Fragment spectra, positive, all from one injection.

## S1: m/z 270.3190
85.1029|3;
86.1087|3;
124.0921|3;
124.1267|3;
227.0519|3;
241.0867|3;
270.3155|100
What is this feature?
No annotation. Retention time: 569 s.

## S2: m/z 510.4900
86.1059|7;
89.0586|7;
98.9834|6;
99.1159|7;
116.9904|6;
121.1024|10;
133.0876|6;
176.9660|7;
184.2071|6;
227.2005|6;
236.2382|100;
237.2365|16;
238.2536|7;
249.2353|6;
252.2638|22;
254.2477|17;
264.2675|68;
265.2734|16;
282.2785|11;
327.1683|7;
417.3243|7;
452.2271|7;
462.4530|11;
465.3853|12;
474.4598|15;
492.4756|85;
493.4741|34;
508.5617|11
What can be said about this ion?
ceramide; Cer 32:1;O2; C32H63NO3; [M+H]+. Only the total of carbons and double bonds is known. Retention time: 559 s.
Peaks: 121.1024 = C9H13+ | 184.2071 = C12H26N+ | 227.2005 = C14H27O2+ | 236.2382 = C16H30N+ | 238.2536 = C16H32N+ | 254.2477 = C16H32NO+

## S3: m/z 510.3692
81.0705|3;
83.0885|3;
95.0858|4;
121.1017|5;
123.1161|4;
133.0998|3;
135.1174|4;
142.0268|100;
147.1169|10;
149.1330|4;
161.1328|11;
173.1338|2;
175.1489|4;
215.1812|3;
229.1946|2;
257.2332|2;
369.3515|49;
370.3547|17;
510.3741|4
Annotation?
Level 3: C29H52NO4P | [M+H]+ | CC(C)CCCC(C)C1CCC2C3CC=C4CC(OP(=O)(O)OCCN)CCC4(C)C3CCC12C or isomer. Retention time: 420 s.
Peaks: 81.0705 = C6H9+ | 95.0858 = C7H11+ | 121.1017 = C9H13+ | 123.1161 = C9H15+ | 135.1174 = C10H15+ | 142.0268 = C2H9NO4P+ | 147.1169 = C11H15+ | 149.1330 = C11H17+ | 161.1328 = C12H17+ | 173.1338 = C13H17+ | 175.1489 = C13H19+ | 369.3515 = C27H45+ | 510.3741 = precursor

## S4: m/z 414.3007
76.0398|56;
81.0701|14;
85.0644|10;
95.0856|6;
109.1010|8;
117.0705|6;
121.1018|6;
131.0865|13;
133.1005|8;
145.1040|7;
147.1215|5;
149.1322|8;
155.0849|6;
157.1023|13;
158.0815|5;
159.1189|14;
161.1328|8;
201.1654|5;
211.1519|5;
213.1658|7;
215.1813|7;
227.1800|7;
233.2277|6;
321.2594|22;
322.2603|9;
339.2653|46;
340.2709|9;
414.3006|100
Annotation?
Ion formula C26H40NO3+; adduct and structure open. Likely class: Steroids and steroid derivatives. Confidence 1.00. Retention time: 415 s.
Candidates, with the chance of each: CC(CCC(=O)NCC(=O)O)C1CCC2C3CC=C4CC(O)CCC4(C)C3CCC12C as [M+H-H2O]+, p=0.17 | Glycohyodeoxycholic acid, CC(CCC(=O)NCC(=O)O)C1CCC2C3CC(O)C4CC(O)CCC4(C)C3CCC12C as [M+H-2H2O]+, p=0.09 | Glycoursodeoxycholic acid, CC(CCC(=O)NCC(=O)O)C1CCC2C3C(O)CC4CC(O)CCC4(C)C3CCC12C as [M+H-2H2O]+, p=0.06 | glycodeoxycholic acid, CC(CCC(=O)NCC(=O)O)C1CCC2C3CCC4CC(O)CCC4(C)C3CC(O)C12C as [M+H-2H2O]+, p=0.04 | not listed, p=0.64
Peaks: 76.0398 = C2H6NO2+ | 81.0701 = C6H9+ | 85.0644 = C5H9O+ | 95.0856 = C7H11+ | 109.1010 = C8H13+ | 117.0705 = C9H9+ | 121.1018 = C9H13+ | 131.0865 = C10H11+ | 133.1005 = C10H13+ | 149.1322 = C11H17+ | 155.0849 = C12H11+ | 157.1023 = C12H13+ | 158.0815 = C7H12NO3+ | 161.1328 = C12H17+ | 227.1800 = C17H23+ | 233.2277 = C17H29+ | 321.2594 = C24H33+ (loss of C2H7NO3) | 414.3006 = precursor

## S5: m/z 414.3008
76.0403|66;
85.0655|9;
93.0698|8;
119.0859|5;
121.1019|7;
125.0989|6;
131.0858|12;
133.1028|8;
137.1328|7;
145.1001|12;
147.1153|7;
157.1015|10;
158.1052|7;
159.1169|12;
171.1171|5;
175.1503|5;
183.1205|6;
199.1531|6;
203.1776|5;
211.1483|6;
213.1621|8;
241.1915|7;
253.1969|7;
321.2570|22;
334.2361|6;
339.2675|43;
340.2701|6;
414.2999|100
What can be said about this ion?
Ion formula C26H40NO3+; adduct and structure open. Likely class: Steroids and steroid derivatives. Confidence 1.00. Retention time: 414 s.
Candidates, with the chance of each: CC(CCC(=O)NCC(=O)O)C1CCC2C3CC=C4CC(O)CCC4(C)C3CCC12C as [M+H-H2O]+, p=0.17 | Glycohyodeoxycholic acid, CC(CCC(=O)NCC(=O)O)C1CCC2C3CC(O)C4CC(O)CCC4(C)C3CCC12C as [M+H-2H2O]+, p=0.09 | Glycoursodeoxycholic acid, CC(CCC(=O)NCC(=O)O)C1CCC2C3C(O)CC4CC(O)CCC4(C)C3CCC12C as [M+H-2H2O]+, p=0.06 | glycodeoxycholic acid, CC(CCC(=O)NCC(=O)O)C1CCC2C3CCC4CC(O)CCC4(C)C3CC(O)C12C as [M+H-2H2O]+, p=0.04 | not listed, p=0.64
Peaks: 76.0403 = C2H6NO2+ | 85.0655 = C5H9O+ | 93.0698 = C7H9+ | 119.0859 = C9H11+ | 121.1019 = C9H13+ | 131.0858 = C10H11+ | 137.1328 = C10H17+ | 157.1015 = C12H13+ | 159.1169 = C12H15+ | 171.1171 = C13H15+ | 211.1483 = C16H19+ | 414.2999 = precursor

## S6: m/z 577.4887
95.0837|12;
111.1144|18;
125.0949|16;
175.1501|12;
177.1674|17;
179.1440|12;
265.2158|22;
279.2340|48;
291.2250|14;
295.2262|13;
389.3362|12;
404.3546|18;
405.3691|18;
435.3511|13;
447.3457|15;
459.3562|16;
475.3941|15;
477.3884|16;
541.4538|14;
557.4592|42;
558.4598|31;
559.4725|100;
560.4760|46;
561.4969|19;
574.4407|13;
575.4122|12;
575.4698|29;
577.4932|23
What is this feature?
Unassigned. Retention time: 526 s.

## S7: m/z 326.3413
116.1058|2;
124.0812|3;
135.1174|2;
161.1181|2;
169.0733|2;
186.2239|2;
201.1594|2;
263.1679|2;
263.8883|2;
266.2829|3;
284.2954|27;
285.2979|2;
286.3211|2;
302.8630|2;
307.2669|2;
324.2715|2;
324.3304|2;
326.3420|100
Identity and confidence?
Ion formula C21H44NO+; adduct and structure open. Confidence 0.96. Retention time: 506 s.
Candidates for C21H43NO [M+H]+, with the chance of each: N-propyloctadecanamide, CCCCCCCCCCCCCCCCCC(=O)NCCC, p=0.13 | not listed, p=0.87
Peaks: 135.1174 = C10H15+ | 284.2954 = C18H38NO+ (loss of C3H6) | 326.3420 = precursor

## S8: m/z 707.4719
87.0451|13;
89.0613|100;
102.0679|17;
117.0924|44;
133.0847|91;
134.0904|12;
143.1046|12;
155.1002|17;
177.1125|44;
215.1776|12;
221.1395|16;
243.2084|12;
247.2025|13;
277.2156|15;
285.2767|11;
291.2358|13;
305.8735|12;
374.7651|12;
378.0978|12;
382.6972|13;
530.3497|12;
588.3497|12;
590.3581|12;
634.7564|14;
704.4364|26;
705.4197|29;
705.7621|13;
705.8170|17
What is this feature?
Not annotated. Retention time: 405 s.

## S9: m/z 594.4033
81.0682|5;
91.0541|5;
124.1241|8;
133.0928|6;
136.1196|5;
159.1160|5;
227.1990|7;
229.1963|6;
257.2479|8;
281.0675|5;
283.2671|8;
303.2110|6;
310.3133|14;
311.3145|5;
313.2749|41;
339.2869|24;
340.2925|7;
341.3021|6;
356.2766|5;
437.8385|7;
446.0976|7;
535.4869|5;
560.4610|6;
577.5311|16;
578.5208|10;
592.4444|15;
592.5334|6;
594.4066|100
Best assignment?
No annotation. Retention time: 571 s.

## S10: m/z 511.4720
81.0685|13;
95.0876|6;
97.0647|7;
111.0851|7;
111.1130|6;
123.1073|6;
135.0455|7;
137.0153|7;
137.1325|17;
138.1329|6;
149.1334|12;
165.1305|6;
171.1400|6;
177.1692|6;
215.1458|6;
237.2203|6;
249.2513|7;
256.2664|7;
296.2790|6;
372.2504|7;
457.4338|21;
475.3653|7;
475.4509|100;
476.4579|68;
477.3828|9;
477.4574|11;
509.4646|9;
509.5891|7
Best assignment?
Ion formula C32H63O4+; adduct and structure open. Likely class: Fatty Acyls. Confidence 0.94. Retention time: 576 s.
Peaks: 97.0647 = C6H9O+ | 137.1325 = C10H17+ | 149.1334 = C11H17+ | 475.4509 = C32H59O2+ (loss of 2 H2O)

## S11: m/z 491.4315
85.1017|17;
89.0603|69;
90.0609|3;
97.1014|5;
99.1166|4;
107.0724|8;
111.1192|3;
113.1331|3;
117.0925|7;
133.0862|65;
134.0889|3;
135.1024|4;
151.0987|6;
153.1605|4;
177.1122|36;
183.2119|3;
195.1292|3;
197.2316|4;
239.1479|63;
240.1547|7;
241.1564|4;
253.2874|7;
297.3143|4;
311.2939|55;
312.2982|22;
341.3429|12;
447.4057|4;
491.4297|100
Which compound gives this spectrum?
Ion C28H59O6+, likely [M+H]+ of C28H58O6; structure open. Likely class: Organooxygen compounds. Confidence 0.96. Retention time: 511 s.
Candidates for C28H58O6 [M+H]+, with the chance of each: 2-[2-[2-[2-(2-octadecoxyethoxy)ethoxy]ethoxy]ethoxy]ethanol, CCCCCCCCCCCCCCCCCCOCCOCCOCCOCCOCCO, p=0.46 | not listed, p=0.54
Peaks: 85.1017 = C6H13+ | 97.1014 = C7H13+ | 99.1166 = C7H15+ | 113.1331 = C8H17+ | 135.1024 = C6H15O3+ | 183.2119 = C13H27+ | 341.3429 = C22H45O2+ | 447.4057 = C26H55O5+ (loss of C2H4O) | 491.4297 = precursor

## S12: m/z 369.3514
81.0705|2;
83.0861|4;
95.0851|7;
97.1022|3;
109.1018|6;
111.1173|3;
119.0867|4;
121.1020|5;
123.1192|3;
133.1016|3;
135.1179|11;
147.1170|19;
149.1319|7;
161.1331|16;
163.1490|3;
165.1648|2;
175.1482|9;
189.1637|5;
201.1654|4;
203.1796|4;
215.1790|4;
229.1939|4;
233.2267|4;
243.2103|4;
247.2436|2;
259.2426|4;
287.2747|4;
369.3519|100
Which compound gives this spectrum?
Ion formula C27H45+; adduct and structure open. May be an in-source fragment. Confidence 1.00. Retention time: 577 s.
Peaks: 81.0705 = C6H9+ | 83.0861 = C6H11+ | 95.0851 = C7H11+ | 97.1022 = C7H13+ | 109.1018 = C8H13+ | 111.1173 = C8H15+ | 119.0867 = C9H11+ | 121.1020 = C9H13+ | 133.1016 = C10H13+ | 135.1179 = C10H15+ | 147.1170 = C11H15+ | 149.1319 = C11H17+ | 161.1331 = C12H17+ | 163.1490 = C12H19+ | 165.1648 = C12H21+ | 175.1482 = C13H19+ | 189.1637 = C14H21+ | 203.1796 = C15H23+ | 215.1790 = C16H23+ | 233.2267 = C17H29+ | 243.2103 = C18H27+ | 259.2426 = C19H31+ | 287.2747 = C21H35+ (loss of C6H10) | 369.3519 = precursor

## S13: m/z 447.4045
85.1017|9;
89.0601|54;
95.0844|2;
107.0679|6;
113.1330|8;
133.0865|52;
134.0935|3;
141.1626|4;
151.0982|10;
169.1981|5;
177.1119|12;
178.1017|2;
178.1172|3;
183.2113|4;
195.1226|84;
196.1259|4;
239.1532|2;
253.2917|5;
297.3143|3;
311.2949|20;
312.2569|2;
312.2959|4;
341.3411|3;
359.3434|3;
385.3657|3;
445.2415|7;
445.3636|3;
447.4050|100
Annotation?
Ion C26H55O5+, likely [M+H]+ of C26H54O5; structure open. Confidence 0.94. Retention time: 513 s.
Candidates for C26H54O5 [M+H]+, with the chance of each: 2-[2-[2-(2-octadecoxyethoxy)ethoxy]ethoxy]ethanol, CCCCCCCCCCCCCCCCCCOCCOCCOCCOCCO, p=0.49 | not listed, p=0.51
Peaks: 85.1017 = C6H13+ | 113.1330 = C8H17+ | 183.2113 = C13H27+ | 195.1226 = C8H19O5+ | 447.4050 = precursor

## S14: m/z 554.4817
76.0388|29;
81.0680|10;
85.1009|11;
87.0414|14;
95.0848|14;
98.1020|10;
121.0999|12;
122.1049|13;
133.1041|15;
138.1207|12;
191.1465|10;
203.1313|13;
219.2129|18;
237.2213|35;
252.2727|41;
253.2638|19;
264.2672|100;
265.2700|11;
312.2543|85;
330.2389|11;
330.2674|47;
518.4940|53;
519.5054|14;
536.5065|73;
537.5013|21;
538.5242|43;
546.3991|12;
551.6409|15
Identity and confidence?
Unknown. Retention time: 573 s.

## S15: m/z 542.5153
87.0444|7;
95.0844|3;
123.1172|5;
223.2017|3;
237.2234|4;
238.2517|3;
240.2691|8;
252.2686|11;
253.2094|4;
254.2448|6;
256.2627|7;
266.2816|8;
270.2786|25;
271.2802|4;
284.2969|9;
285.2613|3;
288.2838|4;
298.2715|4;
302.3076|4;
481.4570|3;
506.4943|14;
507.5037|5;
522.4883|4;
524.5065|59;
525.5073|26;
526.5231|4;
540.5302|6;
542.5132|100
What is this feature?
Ion C33H68NO4+, likely [M+H]+ of C33H67NO4; structure open. Confidence 0.94. Retention time: 547 s.
Peaks: 87.0444 = C4H7O2+ | 123.1172 = C9H15+ | 240.2691 = C16H34N+ | 252.2686 = C17H34N+ | 506.4943 = C33H64NO2+ (loss of 2 H2O) | 524.5065 = C33H66NO3+ (loss of H2O) | 542.5132 = precursor

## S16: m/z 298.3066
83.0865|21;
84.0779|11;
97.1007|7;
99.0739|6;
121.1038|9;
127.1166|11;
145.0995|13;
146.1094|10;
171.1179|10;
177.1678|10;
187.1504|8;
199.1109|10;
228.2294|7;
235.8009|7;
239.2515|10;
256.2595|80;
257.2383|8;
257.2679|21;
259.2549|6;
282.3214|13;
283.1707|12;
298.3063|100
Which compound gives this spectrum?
Unassigned. Retention time: 472 s.

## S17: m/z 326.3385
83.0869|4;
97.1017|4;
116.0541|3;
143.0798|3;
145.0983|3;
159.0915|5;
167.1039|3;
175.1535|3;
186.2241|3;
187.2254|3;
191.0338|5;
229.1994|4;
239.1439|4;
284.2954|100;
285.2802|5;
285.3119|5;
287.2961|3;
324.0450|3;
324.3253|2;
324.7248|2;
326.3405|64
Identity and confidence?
Unassigned. Retention time: 507 s.

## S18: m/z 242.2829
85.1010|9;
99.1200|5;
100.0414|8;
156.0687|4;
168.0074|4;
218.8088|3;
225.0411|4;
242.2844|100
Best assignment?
Unassigned. Retention time: 499 s.

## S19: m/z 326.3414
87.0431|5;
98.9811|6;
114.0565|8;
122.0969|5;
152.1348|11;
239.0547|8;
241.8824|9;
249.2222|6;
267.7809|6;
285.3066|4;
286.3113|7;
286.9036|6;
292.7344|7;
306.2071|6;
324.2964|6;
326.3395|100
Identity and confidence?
No annotation. Retention time: 528 s.

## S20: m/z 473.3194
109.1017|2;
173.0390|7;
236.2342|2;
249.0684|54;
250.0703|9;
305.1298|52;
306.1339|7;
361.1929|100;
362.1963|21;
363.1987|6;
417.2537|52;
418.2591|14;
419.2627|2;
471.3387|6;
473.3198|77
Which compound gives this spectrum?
Ion C29H46O3P+, likely [M+H]+ of C29H45O3P; structure open. Confidence 0.93. Retention time: 502 s.
Candidates for C29H45O3P [M+H]+, with the chance of each: CC(C)(C)c1ccc(OP(C)(=O)Oc2ccc(C(C)(C)C)cc2C(C)(C)C)c(C(C)(C)C)c1, p=0.25 | bis(2,4-ditert-butylphenyl) methyl phosphite, COP(Oc1ccc(C(C)(C)C)cc1C(C)(C)C)Oc1ccc(C(C)(C)C)cc1C(C)(C)C, p=0.14 | Cc1cc(C(C)(C)C)c(OP(O)Oc2ccc(C(C)(C)C)cc2C(C)(C)C)c(C(C)(C)C)c1, p=0.11 | not listed, p=0.50
Peaks: 249.0684 = C13H14O3P+ | 305.1298 = C17H22O3P+ | 361.1929 = C21H30O3P+ | 473.3198 = precursor

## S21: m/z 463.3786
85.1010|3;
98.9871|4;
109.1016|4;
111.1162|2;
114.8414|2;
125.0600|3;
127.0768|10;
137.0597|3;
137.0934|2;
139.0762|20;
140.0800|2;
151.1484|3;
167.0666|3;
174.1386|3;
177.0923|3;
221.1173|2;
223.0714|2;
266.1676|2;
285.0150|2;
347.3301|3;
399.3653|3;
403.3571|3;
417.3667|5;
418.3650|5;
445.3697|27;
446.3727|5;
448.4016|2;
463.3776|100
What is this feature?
Ion formula C29H51O4+; adduct and structure open. Confidence 0.91. Retention time: 510 s.
Peaks: 85.1010 = C6H13+ | 109.1016 = C8H13+ | 111.1162 = C8H15+ | 125.0600 = C7H9O2+ | 137.0597 = C8H9O2+ | 139.0762 = C8H11O2+ | 151.1484 = C11H19+ | 177.0923 = C11H13O2+ | 221.1173 = C13H17O3+ | 403.3571 = C27H47O2+ (loss of C2H4O2) | 445.3697 = C29H49O3+ (loss of H2O) | 463.3776 = precursor

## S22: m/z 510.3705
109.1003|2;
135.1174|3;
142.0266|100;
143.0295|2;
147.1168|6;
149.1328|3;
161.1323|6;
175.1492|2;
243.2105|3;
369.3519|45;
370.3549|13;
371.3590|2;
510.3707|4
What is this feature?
C29H52NO4P, [M+H]+: CC(C)CCCC(C)C1CCC2C3CC=C4CC(OP(=O)(O)OCCN)CCC4(C)C3CCC12C or an isomer (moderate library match). Retention time: 420 s.
Peaks: 135.1174 = C10H15+ | 142.0266 = C2H9NO4P+ | 147.1168 = C11H15+ | 149.1328 = C11H17+ | 161.1323 = C12H17+ | 175.1492 = C13H19+ | 243.2105 = C18H27+ | 369.3519 = C27H45+ | 510.3707 = precursor

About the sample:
Organism: Homo sapiens
Instrument: maXis impact HD
Material: stool (fecal swab)
Method: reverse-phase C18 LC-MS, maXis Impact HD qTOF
Extract: 90% ethanol-water
Data set: American Gut Phase 1 - Metabolomics
